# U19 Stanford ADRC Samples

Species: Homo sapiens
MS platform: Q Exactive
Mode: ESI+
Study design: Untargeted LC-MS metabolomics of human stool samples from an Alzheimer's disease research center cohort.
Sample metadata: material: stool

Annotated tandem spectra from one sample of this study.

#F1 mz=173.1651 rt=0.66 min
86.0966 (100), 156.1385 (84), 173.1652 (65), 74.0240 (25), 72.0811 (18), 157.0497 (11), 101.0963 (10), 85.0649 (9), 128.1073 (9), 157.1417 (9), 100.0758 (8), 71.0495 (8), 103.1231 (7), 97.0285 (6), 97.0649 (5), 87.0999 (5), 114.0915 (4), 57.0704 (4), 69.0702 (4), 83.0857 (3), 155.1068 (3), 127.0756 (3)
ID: Ion C9H21N2O+, likely [M+H]+ of C9H20N2O; structure open. Class: Carboximidic acids and derivatives.
Annotated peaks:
  57.0704 = C4H9+
  71.0495 = C4H7O+
  72.0811 = C4H10N+
  85.0649 = C5H9O+ loss of C4H12N2
  86.0966 = C5H12N+ loss of C4H9NO
  100.0758 = C5H10NO+ loss of C4H11N
  101.0963 = C6H13O+ loss of C3H8N2
  103.1231 = C5H15N2+ loss of C4H6O
  114.0915 = C6H12NO+ loss of C3H9N
  128.1073 = C7H14NO+ loss of C2H7N
  156.1385 = C9H18NO+ loss of NH3
  173.1652 = C9H21N2O+ (precursor)

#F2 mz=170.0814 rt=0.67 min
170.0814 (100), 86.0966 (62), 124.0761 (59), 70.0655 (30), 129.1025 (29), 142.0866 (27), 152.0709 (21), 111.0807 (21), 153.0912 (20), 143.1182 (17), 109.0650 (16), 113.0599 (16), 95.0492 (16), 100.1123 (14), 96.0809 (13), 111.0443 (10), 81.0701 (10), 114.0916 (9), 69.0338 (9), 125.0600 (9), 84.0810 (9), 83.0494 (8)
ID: The ion is C8H12NO3+. Possibly formed in the source.
Annotated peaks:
  69.0338 = C4H5O+
  70.0655 = C4H8N+
  81.0701 = C6H9+ loss of C2H3NO3
  83.0494 = C5H7O+ loss of C3H5NO2
  84.0810 = C5H10N+ loss of C3H2O3
  86.0966 = C5H12N+ loss of C3O3
  95.0492 = C6H7O+ loss of C2H5NO2
  96.0809 = C6H10N+ loss of C2H2O3
  109.0650 = C7H9O+ loss of CH3NO2
  111.0443 = C6H7O2+ loss of C2H5NO
  111.0807 = C7H11O+ loss of CHNO2
  113.0599 = C6H9O2+ loss of C2H3NO
  114.0916 = C6H12NO+ loss of C2O2
  124.0761 = C7H10NO+ loss of CH2O2
  125.0600 = C7H9O2+ loss of CH3NO
  142.0866 = C7H12NO2+ loss of CO
  152.0709 = C8H10NO2+ loss of H2O
  170.0814 = C8H12NO3+ (precursor)

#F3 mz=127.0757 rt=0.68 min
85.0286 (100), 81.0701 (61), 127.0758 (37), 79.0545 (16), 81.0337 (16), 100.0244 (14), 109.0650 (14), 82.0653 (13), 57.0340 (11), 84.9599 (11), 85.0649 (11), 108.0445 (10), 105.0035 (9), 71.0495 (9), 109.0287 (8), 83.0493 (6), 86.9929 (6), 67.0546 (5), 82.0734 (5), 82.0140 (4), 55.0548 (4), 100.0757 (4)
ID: The ion is C7H11O2+.
Annotated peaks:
  57.0340 = C3H5O+ loss of C4H6O
  67.0546 = C5H7+ loss of C2H4O2
  71.0495 = C4H7O+ loss of C3H4O
  79.0545 = C6H7+ loss of CH4O2
  81.0337 = C5H5O+ loss of C2H6O
  81.0701 = C6H9+ loss of CH2O2
  83.0493 = C5H7O+ loss of C2H4O
  85.0286 = C4H5O2+ loss of C3H6
  85.0649 = C5H9O+ loss of C2H2O
  109.0650 = C7H9O+ loss of H2O
  127.0758 = C7H11O2+ (precursor)

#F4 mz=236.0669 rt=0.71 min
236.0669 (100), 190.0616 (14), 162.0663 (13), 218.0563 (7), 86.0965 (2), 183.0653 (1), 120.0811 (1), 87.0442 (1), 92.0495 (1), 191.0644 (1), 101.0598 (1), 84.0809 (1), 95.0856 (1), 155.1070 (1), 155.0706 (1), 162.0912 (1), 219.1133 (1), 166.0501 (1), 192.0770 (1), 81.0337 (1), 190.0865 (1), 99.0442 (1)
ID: Ion C10H10N3O4+, likely [M+H]+ of C10H9N3O4; structure open.
Annotated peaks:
  81.0337 = C5H5O+
  87.0442 = C4H7O2+
  92.0495 = C6H6N+
  99.0442 = C5H7O2+
  120.0811 = C8H10N+
  162.0663 = C8H8N3O+ loss of C2H2O3
  166.0501 = C8H8NO3+ loss of C2H2N2O
  190.0616 = C9H8N3O2+ loss of CH2O2
  192.0770 = C9H10N3O2+ loss of CO2
  218.0563 = C10H8N3O3+ loss of H2O
  236.0669 = C10H10N3O4+ (precursor)

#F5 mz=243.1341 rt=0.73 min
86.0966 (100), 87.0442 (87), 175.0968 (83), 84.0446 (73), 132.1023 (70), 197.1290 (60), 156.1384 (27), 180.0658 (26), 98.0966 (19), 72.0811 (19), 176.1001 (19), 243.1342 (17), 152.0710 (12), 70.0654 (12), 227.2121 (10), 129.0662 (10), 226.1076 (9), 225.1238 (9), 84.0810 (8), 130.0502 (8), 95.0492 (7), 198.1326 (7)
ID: The ion is C11H19N2O4+.
Annotated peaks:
  70.0654 = C4H8N+
  72.0811 = C4H10N+
  84.0446 = C4H6NO+
  84.0810 = C5H10N+
  86.0966 = C5H12N+
  87.0442 = C4H7O2+
  95.0492 = C6H7O+
  98.0966 = C6H12N+
  129.0662 = C5H9N2O2+
  130.0502 = C5H8NO3+
  132.1023 = C6H14NO2+
  152.0710 = C8H10NO2+ loss of C3H9NO2
  156.1384 = C9H18NO+ loss of C2HNO3
  175.0968 = C8H15O4+ loss of C3H4N2
  180.0658 = C9H10NO3+ loss of C2H9NO
  197.1290 = C10H17N2O2+ loss of CH2O2
  225.1238 = C11H17N2O3+ loss of H2O
  226.1076 = C11H16NO4+ loss of NH3
  243.1342 = C11H19N2O4+ (precursor)
